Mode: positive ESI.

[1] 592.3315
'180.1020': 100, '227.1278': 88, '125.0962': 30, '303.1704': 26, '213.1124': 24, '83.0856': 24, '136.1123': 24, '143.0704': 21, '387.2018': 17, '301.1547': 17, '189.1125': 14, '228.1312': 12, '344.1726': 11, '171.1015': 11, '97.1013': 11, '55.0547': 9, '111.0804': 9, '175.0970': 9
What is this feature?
Composition C28H50NO12+; not identified further. Estimated probability 0.98. Retention time: 4.5 min.
Peaks:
  55.0547: C4H7+
  83.0856: C6H11+
  97.1013: C7H13+
  111.0804: C7H11O+
  125.0962: C8H13O+
  143.0704: C7H11O3+
  171.1015: C9H15O3+
  175.0970: C8H15O4+
  180.1020: C10H14NO2+
  189.1125: C9H17O4+
  213.1124: C11H17O4+
  227.1278: C12H19O4+
  387.2018: C19H31O8+

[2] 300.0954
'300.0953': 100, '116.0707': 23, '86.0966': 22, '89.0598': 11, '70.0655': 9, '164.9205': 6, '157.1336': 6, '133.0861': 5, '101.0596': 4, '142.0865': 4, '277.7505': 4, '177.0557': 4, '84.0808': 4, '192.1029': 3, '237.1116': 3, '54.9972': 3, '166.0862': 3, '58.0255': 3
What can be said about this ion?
Composition C13H15N3NaO4+; not identified further. This ion alone may not settle the call. Estimated probability 0.90. Retention time: 1.7 min.
Peaks:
  70.0655: C4H8N+
  84.0808: C5H10N+
  86.0966: C5H12N+
  89.0598: C4H9O2+
  101.0596: C5H9O2+
  116.0707: C5H10NO2+
  142.0865: C7H12NO2+
  166.0862: C9H12NO2+
  177.0557: C10H9O3+
  192.1029: C11H14NO2+
  300.0953: C13H15N3NaO4+ precursor

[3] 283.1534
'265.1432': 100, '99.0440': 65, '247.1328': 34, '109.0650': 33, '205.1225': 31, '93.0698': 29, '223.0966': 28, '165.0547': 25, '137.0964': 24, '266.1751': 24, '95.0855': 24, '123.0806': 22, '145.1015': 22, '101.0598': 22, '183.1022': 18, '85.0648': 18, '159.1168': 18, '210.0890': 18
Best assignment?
Composition C15H23O5+; not identified further. Estimated probability 1.00. Retention time: 3.4 min.
Peaks:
  85.0648: C5H9O+
  93.0698: C7H9+
  95.0855: C7H11+
  99.0440: C5H7O2+
  101.0598: C5H9O2+
  109.0650: C7H9O+
  123.0806: C8H11O+
  137.0964: C9H13O+
  145.1015: C11H13+
  159.1168: C12H15+
  165.0547: C9H9O3+
  183.1022: C10H15O3+
  205.1225: C13H17O2+ (loss of C2H6O3)
  210.0890: C11H14O4+•
  223.0966: C12H15O4+ (loss of C3H8O)
  247.1328: C15H19O3+ (loss of 2 H2O)
  265.1432: C15H21O4+ (loss of H2O)

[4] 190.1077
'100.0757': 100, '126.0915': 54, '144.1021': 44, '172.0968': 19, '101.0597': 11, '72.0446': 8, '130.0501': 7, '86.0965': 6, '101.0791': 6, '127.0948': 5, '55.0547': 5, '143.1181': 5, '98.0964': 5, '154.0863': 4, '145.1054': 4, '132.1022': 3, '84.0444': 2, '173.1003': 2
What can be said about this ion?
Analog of N,N-Bis(2-hydroxyethyl)formamide (O=CN(CCO)CCO); mass difference +56.0262, +C3H4O. So [M+H]+ of C8H15NO4. Treat the relationship as a lead only. Retention time: 0.6 min.
Peaks:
  72.0446: C3H6NO+
  100.0757: C5H10NO+ (loss of C3H6O3)
  101.0597: C5H9O2+ (loss of C3H7NO2)
  126.0915: C7H12NO+ (loss of CH2O2 + H2O)
  144.1021: C7H14NO2+ (loss of CH2O2)
  172.0968: C8H14NO3+ (loss of H2O)

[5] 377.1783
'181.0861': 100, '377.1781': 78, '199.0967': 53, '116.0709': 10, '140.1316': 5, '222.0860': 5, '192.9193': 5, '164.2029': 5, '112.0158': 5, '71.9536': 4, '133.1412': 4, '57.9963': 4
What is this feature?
No annotation. Retention time: 1.6 min.

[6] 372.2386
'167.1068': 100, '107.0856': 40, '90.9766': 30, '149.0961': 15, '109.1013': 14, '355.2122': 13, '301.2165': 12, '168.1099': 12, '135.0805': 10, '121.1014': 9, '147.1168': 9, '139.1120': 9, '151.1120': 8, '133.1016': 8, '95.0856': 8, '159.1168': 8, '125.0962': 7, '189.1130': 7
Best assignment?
Ion C19H34NO6+, likely [M+NH4]+ of C19H30O6; structure open. Estimated probability 0.95. Retention time: 4.4 min.
Peaks:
  95.0856: C7H11+
  107.0856: C8H11+
  109.1013: C8H13+
  121.1014: C9H13+
  125.0962: C8H13O+
  133.1016: C10H13+
  135.0805: C9H11O+
  139.1120: C9H15O+
  147.1168: C11H15+
  149.0961: C10H13O+
  151.1120: C10H15O+
  159.1168: C12H15+
  167.1068: C10H15O2+
  189.1130: C9H17O4+
  355.2122: C19H31O6+ (loss of NH3)

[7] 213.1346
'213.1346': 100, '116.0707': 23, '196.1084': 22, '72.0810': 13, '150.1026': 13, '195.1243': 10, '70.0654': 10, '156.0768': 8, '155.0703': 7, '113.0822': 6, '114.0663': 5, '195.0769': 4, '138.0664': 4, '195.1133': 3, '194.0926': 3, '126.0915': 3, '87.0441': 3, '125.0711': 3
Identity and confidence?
Ion C9H17N4O2+, likely [M+H]+ of C9H16N4O2; structure open. Estimated probability 0.84. Retention time: 0.4 min.
Peaks:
  70.0654: C4H8N+
  72.0810: C4H10N+
  87.0441: C4H7O2+
  113.0822: C4H9N4+
  114.0663: C4H8N3O+ (loss of C5H9NO)
  116.0707: C5H10NO2+ (loss of C4H7N3)
  125.0711: C6H9N2O+ (loss of C3H8N2O)
  126.0915: C7H12NO+ (loss of C2H5N3O)
  138.0664: C6H8N3O+ (loss of C3H9NO)
  150.1026: C8H12N3+ (loss of CH5NO2)
  156.0768: C6H10N3O2+ (loss of C3H7N)
  195.1243: C9H15N4O+ (loss of H2O)
  196.1084: C9H14N3O2+ (loss of NH3)
  213.1346: C9H17N4O2+ precursor

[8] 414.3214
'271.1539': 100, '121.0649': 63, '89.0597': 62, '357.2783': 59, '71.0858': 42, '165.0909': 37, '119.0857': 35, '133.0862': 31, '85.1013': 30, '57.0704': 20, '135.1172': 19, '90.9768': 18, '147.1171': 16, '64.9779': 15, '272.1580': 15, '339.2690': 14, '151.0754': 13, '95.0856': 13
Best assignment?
Ion C23H44NO5+, likely [M+NH4]+ of C23H40O5; structure open. Estimated probability 0.94. Retention time: 5.9 min.
Peaks:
  57.0704: C4H9+
  71.0858: C5H11+
  85.1013: C6H13+
  95.0856: C7H11+
  119.0857: C9H11+
  121.0649: C8H9O+
  135.1172: C10H15+
  147.1171: C11H15+
  151.0754: C9H11O2+
  165.0909: C10H13O2+
  271.1539: C14H23O5+
Structure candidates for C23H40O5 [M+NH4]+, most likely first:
  CCCCCCC(C)(C)c1ccc(OCCOCCOCCOCCO)cc1, p=0.30
  nonoxynol 4, CCCCCCCCCc1ccc(OCCOCCOCCOCCO)cc1, p=0.19
  other, p=0.51

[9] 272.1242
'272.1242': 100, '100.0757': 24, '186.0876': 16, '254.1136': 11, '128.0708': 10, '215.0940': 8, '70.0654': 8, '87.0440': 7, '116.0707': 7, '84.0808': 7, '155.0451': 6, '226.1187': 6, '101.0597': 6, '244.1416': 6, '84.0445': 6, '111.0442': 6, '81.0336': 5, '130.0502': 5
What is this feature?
Ion C11H18N3O5+, likely [M+H]+ of C11H17N3O5; structure open. Estimated probability 0.84. Retention time: 0.4 min.
Peaks:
  70.0654: C4H8N+
  81.0336: C5H5O+
  84.0445: C4H6NO+
  84.0808: C5H10N+
  87.0440: C4H7O2+
  100.0757: C5H10NO+
  101.0597: C5H9O2+
  111.0442: C6H7O2+
  116.0707: C5H10NO2+
  128.0708: C6H10NO2+
  130.0502: C5H8NO3+
  155.0451: C6H7N2O3+
  186.0876: C7H12N3O3+ (loss of C4H6O2)
  226.1187: C10H16N3O3+ (loss of CH2O2)
  254.1136: C11H16N3O4+ (loss of H2O)
  272.1242: C11H18N3O5+ precursor
Structure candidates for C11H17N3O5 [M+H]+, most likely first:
  CC1CC2C(O)N=C(N)NC23C(O)C(=O)OC1C3O, p=0.15
  other, p=0.85

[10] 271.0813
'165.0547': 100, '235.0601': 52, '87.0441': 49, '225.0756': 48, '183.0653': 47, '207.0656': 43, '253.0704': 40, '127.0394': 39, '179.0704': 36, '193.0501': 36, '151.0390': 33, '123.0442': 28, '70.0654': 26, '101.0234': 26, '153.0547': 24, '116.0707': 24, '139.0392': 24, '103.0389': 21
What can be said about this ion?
Formula C12H14O7 ([M+H]+), rings plus double bonds: 6. No structure assigned. Retention time: 0.9 min.
Peaks:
  87.0441: C4H7O2+
  101.0234: C4H5O3+
  103.0389: C4H7O3+
  123.0442: C7H7O2+
  127.0394: C6H7O3+
  139.0392: C7H7O3+
  151.0390: C8H7O3+
  153.0547: C8H9O3+
  165.0547: C9H9O3+
  179.0704: C10H11O3+ (loss of C2H4O4)
  183.0653: C9H11O4+ (loss of C3H4O3)
  193.0501: C10H9O4+ (loss of C2H6O3)
  207.0656: C11H11O4+ (loss of CH2O2 + H2O)
  225.0756: C11H13O5+ (loss of CH2O2)
  235.0601: C12H11O5+ (loss of 2 H2O)
  253.0704: C12H13O6+ (loss of H2O)

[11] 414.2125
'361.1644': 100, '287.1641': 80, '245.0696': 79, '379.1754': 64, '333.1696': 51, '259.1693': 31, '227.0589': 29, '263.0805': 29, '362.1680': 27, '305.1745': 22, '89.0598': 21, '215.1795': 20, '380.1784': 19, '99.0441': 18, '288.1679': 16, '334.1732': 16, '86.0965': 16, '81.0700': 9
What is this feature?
Ion C20H32NO8+, likely [M+NH4]+ of C20H28O8; structure open. Estimated probability 0.95. Retention time: 3.1 min.
Peaks:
  81.0700: C6H9+
  89.0598: C4H9O2+
  99.0441: C5H7O2+
  215.1795: C16H23+
  259.1693: C17H23O2+
  287.1641: C18H23O3+
  305.1745: C18H25O4+
  333.1696: C19H25O5+ (loss of CH7NO3)
  361.1644: C20H25O6+ (loss of 2 H2O + NH3)
  379.1754: C20H27O7+ (loss of H2O + NH3)

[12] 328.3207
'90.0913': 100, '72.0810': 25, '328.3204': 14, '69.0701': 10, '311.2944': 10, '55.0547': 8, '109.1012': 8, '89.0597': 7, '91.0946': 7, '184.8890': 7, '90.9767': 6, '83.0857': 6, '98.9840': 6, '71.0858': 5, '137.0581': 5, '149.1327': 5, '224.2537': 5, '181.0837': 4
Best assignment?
Ion C20H42NO2+, likely [M+H]+ of C20H41NO2; structure open. Estimated probability 0.94. Retention time: 6.5 min.
Peaks:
  55.0547: C4H7+
  69.0701: C5H9+
  71.0858: C5H11+
  72.0810: C4H10N+
  83.0857: C6H11+
  90.0913: C4H12NO+
  109.1012: C8H13+
  149.1327: C11H17+
  311.2944: C20H39O2+ (loss of NH3)
  328.3204: C20H42NO2+ precursor

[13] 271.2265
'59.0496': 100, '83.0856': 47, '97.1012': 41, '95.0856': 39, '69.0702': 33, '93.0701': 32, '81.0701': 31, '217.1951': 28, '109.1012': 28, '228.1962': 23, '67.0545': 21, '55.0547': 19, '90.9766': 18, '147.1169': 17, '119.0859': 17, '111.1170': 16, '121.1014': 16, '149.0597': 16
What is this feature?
Ion C16H31O3+, likely [M+H]+ of C16H30O3; structure open. Estimated probability 0.83. Retention time: 4.1 min.
Peaks:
  55.0547: C4H7+
  59.0496: C3H7O+
  67.0545: C5H7+
  69.0702: C5H9+
  81.0701: C6H9+
  83.0856: C6H11+
  93.0701: C7H9+
  95.0856: C7H11+
  97.1012: C7H13+
  109.1012: C8H13+
  111.1170: C8H15+
  119.0859: C9H11+
  121.1014: C9H13+
  147.1169: C11H15+
  217.1951: C16H25+ (loss of 3 H2O)

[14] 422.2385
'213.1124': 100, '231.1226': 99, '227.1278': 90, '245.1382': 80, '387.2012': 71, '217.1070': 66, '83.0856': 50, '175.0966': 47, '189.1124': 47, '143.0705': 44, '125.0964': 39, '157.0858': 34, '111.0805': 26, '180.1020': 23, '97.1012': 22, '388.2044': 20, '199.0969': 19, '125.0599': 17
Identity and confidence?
Composition C19H36NO9+; not identified further. Estimated probability 1.00. Retention time: 3.6 min.
Peaks:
  83.0856: C6H11+
  97.1012: C7H13+
  111.0805: C7H11O+
  125.0599: C7H9O2+
  125.0964: C8H13O+
  143.0705: C7H11O3+
  157.0858: C8H13O3+
  175.0966: C8H15O4+
  180.1020: C10H14NO2+
  189.1124: C9H17O4+
  199.0969: C10H15O4+
  213.1124: C11H17O4+
  217.1070: C10H17O5+
  227.1278: C12H19O4+
  231.1226: C11H19O5+
  245.1382: C12H21O5+
  387.2012: C19H31O8+ (loss of H2O + NH3)

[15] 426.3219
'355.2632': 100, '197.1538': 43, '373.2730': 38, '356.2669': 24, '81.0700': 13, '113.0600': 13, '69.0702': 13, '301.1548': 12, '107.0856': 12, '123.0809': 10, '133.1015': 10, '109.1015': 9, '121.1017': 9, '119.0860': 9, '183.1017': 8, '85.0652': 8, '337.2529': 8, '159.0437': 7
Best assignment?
Ion C24H44NO5+, likely [M+NH4]+ of C24H40O5; structure open. Estimated probability 0.91. Retention time: 4.3 min.
Peaks:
  69.0702: C5H9+
  81.0700: C6H9+
  85.0652: C5H9O+
  107.0856: C8H11+
  109.1015: C8H13+
  113.0600: C6H9O2+
  119.0860: C9H11+
  121.1017: C9H13+
  123.0809: C8H11O+
  133.1015: C10H13+
  159.0437: C10H7O2+
  183.1017: C10H15O3+
  197.1538: C12H21O2+
  337.2529: C24H33O+ (loss of H11NO4)
  355.2632: C24H35O2+ (loss of H9NO3)
  373.2730: C24H37O3+ (loss of 2 H2O + NH3)

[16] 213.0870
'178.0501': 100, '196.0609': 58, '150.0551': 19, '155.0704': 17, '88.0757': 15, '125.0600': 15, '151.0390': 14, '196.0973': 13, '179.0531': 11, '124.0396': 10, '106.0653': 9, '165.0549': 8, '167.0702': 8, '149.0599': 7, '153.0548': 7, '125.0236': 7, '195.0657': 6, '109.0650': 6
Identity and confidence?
Ion C9H13N2O4+, likely [M+NH4]+ of C9H9NO4; structure open. Estimated probability 0.74. Retention time: 1.1 min.
Peaks:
  88.0757: C4H10NO+
  106.0653: C7H8N+
  109.0650: C7H9O+
  124.0396: C6H6NO2+ (loss of C3H7NO2)
  125.0236: C6H5O3+ (loss of C3H8N2O)
  125.0600: C7H9O2+ (loss of C2H4N2O2)
  150.0551: C8H8NO2+ (loss of CH5NO2)
  151.0390: C8H7O3+ (loss of CH6N2O)
  153.0548: C8H9O3+ (loss of CH4N2O)
  155.0704: C8H11O3+ (loss of CH2N2O)
  178.0501: C9H8NO3+ (loss of H2O + NH3)
  196.0609: C9H10NO4+ (loss of NH3)
Structure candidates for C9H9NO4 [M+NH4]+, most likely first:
  N-Acetyl Mesalazine, CC(=O)Nc1ccc(O)c(C(=O)O)c1, p=0.06
  2-Hydroxy-7-methoxy-2H-1,4-benzoxazin-3(4H)-one, COc1ccc2c(c1)OC(O)C(=O)N2, p=0.04
  other, p=0.90

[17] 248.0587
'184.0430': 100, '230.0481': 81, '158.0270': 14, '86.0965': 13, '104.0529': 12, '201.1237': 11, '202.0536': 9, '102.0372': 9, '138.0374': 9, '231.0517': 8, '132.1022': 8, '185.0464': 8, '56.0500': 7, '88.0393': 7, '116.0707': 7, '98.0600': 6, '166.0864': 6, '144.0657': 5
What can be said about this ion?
Ion C9H14NO5S+, likely [M+H]+ of C9H13NO5S; structure open. Estimated probability 0.89. Retention time: 0.6 min.
Peaks:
  56.0500: C3H6N+
  86.0965: C5H12N+
  88.0393: C3H6NO2+
  98.0600: C5H8NO+
  102.0372: C4H8NS+
  104.0529: C4H10NS+
  116.0707: C5H10NO2+
  132.1022: C6H14NO2+
  138.0374: C7H8NS+
  144.0657: C6H10NO3+
  158.0270: C6H8NO2S+ (loss of C3H6O3)
  166.0864: C9H12NO2+ (loss of H2O3S)
  184.0430: C8H10NO2S+ (loss of CH2O2 + H2O)
  202.0536: C8H12NO3S+ (loss of CH2O2)
  230.0481: C9H12NO4S+ (loss of H2O)
Structure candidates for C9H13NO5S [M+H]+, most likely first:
  CSCCC(NC(=O)C=CC(=O)O)C(=O)O, p=0.33
  C=C(C(=O)O)C(=O)NC(CCSC)C(=O)O (in silico), p=0.04
  other, p=0.63

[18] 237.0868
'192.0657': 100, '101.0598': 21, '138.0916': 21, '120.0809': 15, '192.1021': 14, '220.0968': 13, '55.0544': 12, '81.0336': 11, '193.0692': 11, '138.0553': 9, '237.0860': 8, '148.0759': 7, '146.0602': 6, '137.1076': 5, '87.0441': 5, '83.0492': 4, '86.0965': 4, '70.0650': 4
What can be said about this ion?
Composition C11H13N2O4+; not identified further. Estimated probability 0.98. Retention time: 0.5 min.
Peaks:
  55.0544: C4H7+
  81.0336: C5H5O+
  83.0492: C5H7O+
  87.0441: C4H7O2+
  101.0598: C5H9O2+
  120.0809: C8H10N+
  137.1076: C8H13N2+ (loss of C3O4)
  138.0553: C7H8NO2+ (loss of C4H5NO2)
  138.0916: C8H12NO+ (loss of C3HNO3)
  146.0602: C9H8NO+ (loss of C2H5NO3)
  148.0759: C9H10NO+ (loss of C2H3NO3)
  192.0657: C10H10NO3+ (loss of CH3NO)
  237.0860: C11H13N2O4+ precursor

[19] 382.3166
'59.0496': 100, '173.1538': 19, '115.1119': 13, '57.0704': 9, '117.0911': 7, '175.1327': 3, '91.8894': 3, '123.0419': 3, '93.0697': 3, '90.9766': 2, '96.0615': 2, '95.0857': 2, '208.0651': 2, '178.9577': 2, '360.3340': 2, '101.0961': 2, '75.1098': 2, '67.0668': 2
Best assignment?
Ion C19H44NO6+, likely [M+NH4]+ of C19H40O6; structure open. Class: Organooxygen compounds. Estimated probability 0.97. Retention time: 4.8 min.
Peaks:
  57.0704: C4H9+
  59.0496: C3H7O+
  115.1119: C7H15O+
  117.0911: C6H13O2+
  173.1538: C10H21O2+
Structure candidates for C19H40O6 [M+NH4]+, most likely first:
  5,8,11,14-tetramethyl-4,7,10,13,16-pentaoxaicosan-2-ol, CCCCOCC(C)OCC(C)OCC(C)OCC(C)OCC(C)O, p=0.21
  CCCCOC(C)COC(C)COC(C)COC(C)COC(C)CO, p=0.10
  CC(C)COC(C)COC(C)COC(C)COC(C)COC(C)CO, p=0.06
  other, p=0.63

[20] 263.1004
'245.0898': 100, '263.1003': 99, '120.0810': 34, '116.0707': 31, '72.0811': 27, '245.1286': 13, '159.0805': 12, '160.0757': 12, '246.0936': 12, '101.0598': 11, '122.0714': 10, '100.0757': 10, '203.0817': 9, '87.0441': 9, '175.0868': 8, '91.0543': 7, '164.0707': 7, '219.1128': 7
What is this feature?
Composition C11H16N2NaO4+; not identified further. This ion alone may not settle the call. Estimated probability 0.93. Retention time: 2.0 min.
Peaks:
  72.0811: C4H10N+
  87.0441: C4H7O2+
  91.0543: C7H7+
  100.0757: C5H10NO+
  101.0598: C5H9O2+
  116.0707: C5H10NO2+
  120.0810: C8H10N+
  160.0757: C10H10NO+
  164.0707: C9H10NO2+ (loss of C2H6NNaO2)
  175.0868: C10H11N2O+ (loss of CH5NaO3)
  203.0817: C11H11N2O2+ (loss of H5NaO2)
  245.0898: C11H14N2NaO3+ (loss of H2O)
  263.1003: C11H16N2NaO4+ precursor

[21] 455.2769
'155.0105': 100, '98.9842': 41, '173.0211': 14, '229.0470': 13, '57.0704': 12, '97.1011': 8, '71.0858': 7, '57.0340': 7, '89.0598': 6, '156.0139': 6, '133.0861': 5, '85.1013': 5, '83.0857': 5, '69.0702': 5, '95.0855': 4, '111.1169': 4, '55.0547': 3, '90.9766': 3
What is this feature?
Composition C21H44O8P+; not identified further. Estimated probability 0.98. Retention time: 5.4 min.
Peaks:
  57.0340: C3H5O+
  57.0704: C4H9+
  69.0702: C5H9+
  71.0858: C5H11+
  83.0857: C6H11+
  85.1013: C6H13+
  89.0598: C4H9O2+
  95.0855: C7H11+
  97.1011: C7H13+
  98.9842: H4O4P+
  133.0861: C6H13O3+
  155.0105: C3H8O5P+
  173.0211: C3H10O6P+
  229.0470: C6H14O7P+

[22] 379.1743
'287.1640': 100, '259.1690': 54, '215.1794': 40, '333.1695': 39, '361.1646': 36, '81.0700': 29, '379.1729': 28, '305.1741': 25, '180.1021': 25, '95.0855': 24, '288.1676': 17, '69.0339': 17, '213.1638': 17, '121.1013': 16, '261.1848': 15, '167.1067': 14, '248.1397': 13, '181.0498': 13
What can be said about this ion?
Composition C20H27O7+; not identified further. Estimated probability 0.99. Retention time: 3.0 min.
Peaks:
  69.0339: C4H5O+
  81.0700: C6H9+
  95.0855: C7H11+
  121.1013: C9H13+
  167.1067: C10H15O2+
  181.0498: C9H9O4+
  213.1638: C16H21+
  215.1794: C16H23+
  259.1690: C17H23O2+
  261.1848: C17H25O2+
  287.1640: C18H23O3+ (loss of C2H4O4)
  305.1741: C18H25O4+ (loss of C2H2O3)
  333.1695: C19H25O5+ (loss of CH2O2)
  361.1646: C20H25O6+ (loss of H2O)
  379.1729: C20H27O7+ precursor

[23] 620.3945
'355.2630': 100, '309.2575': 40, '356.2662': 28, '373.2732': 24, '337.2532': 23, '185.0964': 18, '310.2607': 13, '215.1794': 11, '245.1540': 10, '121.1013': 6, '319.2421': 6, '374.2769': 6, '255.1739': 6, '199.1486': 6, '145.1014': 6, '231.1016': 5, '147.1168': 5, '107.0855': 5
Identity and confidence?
Ion C38H54NO6+, likely [M+NH4]+ of C38H50O6; structure open. Estimated probability 0.92. Retention time: 6.7 min.
Peaks:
  107.0855: C8H11+
  121.1013: C9H13+
  145.1014: C11H13+
  147.1168: C11H15+
  185.0964: C13H13O+
  199.1486: C15H19+
  215.1794: C16H23+
  231.1016: C14H15O3+
  245.1540: C16H21O2+
  255.1739: C18H23O+
  309.2575: C23H33+
  319.2421: C24H31+
  337.2532: C24H33O+
  355.2630: C24H35O2+
  373.2732: C24H37O3+
Structure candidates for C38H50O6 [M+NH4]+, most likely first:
  COc1ccc2cc(C(C)C(=O)OC3CCC4(C)C(CCC5C4CC(=O)C4(C)C(C(C)CCC(=O)O)CCC54)C3)ccc2c1 (in silico), p=0.21
  other, p=0.79

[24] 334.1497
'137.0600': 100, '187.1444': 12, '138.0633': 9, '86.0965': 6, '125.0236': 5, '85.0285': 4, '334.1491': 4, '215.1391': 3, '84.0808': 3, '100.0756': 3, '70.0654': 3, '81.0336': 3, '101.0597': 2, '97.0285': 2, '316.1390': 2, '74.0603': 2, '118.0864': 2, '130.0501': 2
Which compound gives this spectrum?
Composition C14H24NO8+; not identified further. Estimated probability 1.00. Retention time: 0.6 min.
Peaks:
  125.0236: C6H5O3+
  137.0600: C8H9O2+
  334.1491: C14H24NO8+ precursor

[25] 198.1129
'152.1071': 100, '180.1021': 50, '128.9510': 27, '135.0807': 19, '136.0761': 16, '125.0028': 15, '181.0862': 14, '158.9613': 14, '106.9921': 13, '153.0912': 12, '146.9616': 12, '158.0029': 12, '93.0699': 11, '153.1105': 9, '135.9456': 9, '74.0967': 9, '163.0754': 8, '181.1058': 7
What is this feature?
Composition C10H16NO3+; not identified further. Estimated probability 0.99. Retention time: 2.4 min.
Peaks:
  74.0967: C4H12N+
  93.0699: C7H9+
  135.0807: C9H11O+ (loss of CH5NO2)
  136.0761: C8H10NO+ (loss of C2H6O2)
  152.1071: C9H14NO+ (loss of CH2O2)
  153.0912: C9H13O2+ (loss of CH3NO)
  163.0754: C10H11O2+ (loss of H2O + NH3)
  180.1021: C10H14NO2+ (loss of H2O)
  181.0862: C10H13O3+ (loss of NH3)

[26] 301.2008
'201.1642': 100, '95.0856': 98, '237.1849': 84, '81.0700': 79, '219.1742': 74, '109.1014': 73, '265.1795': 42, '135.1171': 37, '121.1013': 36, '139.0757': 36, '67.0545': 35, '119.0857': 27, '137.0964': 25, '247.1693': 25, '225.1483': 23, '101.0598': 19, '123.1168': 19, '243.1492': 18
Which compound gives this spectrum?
Ion C16H29O5+, likely [M+H]+ of C16H28O5; structure open. Estimated probability 0.95. Retention time: 4.1 min.
Peaks:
  67.0545: C5H7+
  81.0700: C6H9+
  95.0856: C7H11+
  101.0598: C5H9O2+
  109.1014: C8H13+
  119.0857: C9H11+
  121.1013: C9H13+
  123.1168: C9H15+
  135.1171: C10H15+
  137.0964: C9H13O+
  139.0757: C8H11O2+
  201.1642: C15H21+
  219.1742: C15H23O+ (loss of CH6O4)
  225.1483: C13H21O3+ (loss of C3H8O2)
  237.1849: C15H25O2+ (loss of CH2O2 + H2O)
  247.1693: C16H23O2+ (loss of 3 H2O)
  265.1795: C16H25O3+ (loss of 2 H2O)
Structure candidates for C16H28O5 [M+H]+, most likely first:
  O=C(O)CCCCCCCC(=O)CCCCCCC(=O)O (in silico), p=0.11
  other, p=0.89

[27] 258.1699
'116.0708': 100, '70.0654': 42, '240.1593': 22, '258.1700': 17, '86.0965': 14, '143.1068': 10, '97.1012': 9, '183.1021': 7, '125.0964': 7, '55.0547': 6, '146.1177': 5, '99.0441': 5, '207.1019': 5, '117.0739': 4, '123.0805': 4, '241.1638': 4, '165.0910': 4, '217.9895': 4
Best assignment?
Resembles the [M+H]+ spectrum of 3-hydroxynonanoyl proline (CCCCCCC(O)CC(=O)N1CCCC1C(=O)O, m/z 272.1856); the precursor differs by -CH2. So [M+H]+ of C13H23NO4. The scaffold is a hypothesis. Retention time: 2.9 min.
Peaks:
  55.0547: C4H7+
  70.0654: C4H8N+
  97.1012: C7H13+
  116.0708: C5H10NO2+
  125.0964: C8H13O+
  240.1593: C13H22NO3+ (loss of H2O)
  258.1700: C13H24NO4+ precursor

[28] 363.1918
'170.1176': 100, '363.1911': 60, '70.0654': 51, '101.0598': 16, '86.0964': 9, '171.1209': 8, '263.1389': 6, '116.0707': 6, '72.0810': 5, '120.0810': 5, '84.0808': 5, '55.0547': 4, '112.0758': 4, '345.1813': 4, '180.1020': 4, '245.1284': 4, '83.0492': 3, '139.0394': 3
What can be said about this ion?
Ion C19H27N2O5+, likely [M+H]+ of C19H26N2O5; structure open. Class: Carboxylic acids and derivatives. Estimated probability 0.95. Retention time: 2.4 min.
Peaks:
  55.0547: C4H7+
  70.0654: C4H8N+
  72.0810: C4H10N+
  84.0808: C5H10N+
  86.0964: C5H12N+
  101.0598: C5H9O2+
  112.0758: C6H10NO+
  116.0707: C5H10NO2+
  120.0810: C8H10N+
  170.1176: C9H16NO2+
  263.1389: C14H19N2O3+
  363.1911: C19H27N2O5+ precursor

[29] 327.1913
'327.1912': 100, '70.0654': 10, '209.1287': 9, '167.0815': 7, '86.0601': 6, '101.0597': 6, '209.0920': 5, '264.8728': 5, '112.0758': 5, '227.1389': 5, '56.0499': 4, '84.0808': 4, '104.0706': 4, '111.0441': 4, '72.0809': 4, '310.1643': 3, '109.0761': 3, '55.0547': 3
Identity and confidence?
Ion C16H27N2O5+, likely [M+H]+ of C16H26N2O5; structure open. Estimated probability 0.77. Retention time: 0.9 min.
Peaks:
  55.0547: C4H7+
  56.0499: C3H6N+
  70.0654: C4H8N+
  72.0809: C4H10N+
  84.0808: C5H10N+
  86.0601: C4H8NO+
  101.0597: C5H9O2+
  104.0706: C4H10NO2+
  109.0761: C6H9N2+
  111.0441: C6H7O2+
  112.0758: C6H10NO+
  167.0815: C8H11N2O2+
  209.0920: C10H13N2O3+
  209.1287: C11H17N2O2+
  227.1389: C11H19N2O3+
  310.1643: C16H24NO5+ (loss of NH3)
  327.1912: C16H27N2O5+ precursor
Structure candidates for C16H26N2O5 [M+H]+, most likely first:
  CC(C)(C)OC(=O)N1CCCC(C(=O)N2CCCC2C(=O)O)C1, p=0.43
  other, p=0.57

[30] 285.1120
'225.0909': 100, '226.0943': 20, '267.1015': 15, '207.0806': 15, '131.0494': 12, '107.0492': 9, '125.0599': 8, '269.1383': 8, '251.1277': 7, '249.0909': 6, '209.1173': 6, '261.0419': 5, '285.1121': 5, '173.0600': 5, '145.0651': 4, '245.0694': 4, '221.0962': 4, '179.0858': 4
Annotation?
Ion C17H17O4+, likely [M+H]+ of C17H16O4; structure open. Estimated probability 0.91. Retention time: 3.1 min.
Peaks:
  107.0492: C7H7O+
  125.0599: C7H9O2+
  131.0494: C9H7O+
  145.0651: C10H9O+
  173.0600: C11H9O2+
  207.0806: C15H11O+ (loss of C2H6O3)
  225.0909: C15H13O2+ (loss of C2H4O2)
  249.0909: C17H13O2+ (loss of 2 H2O)
  267.1015: C17H15O3+ (loss of H2O)
  285.1121: C17H17O4+ precursor
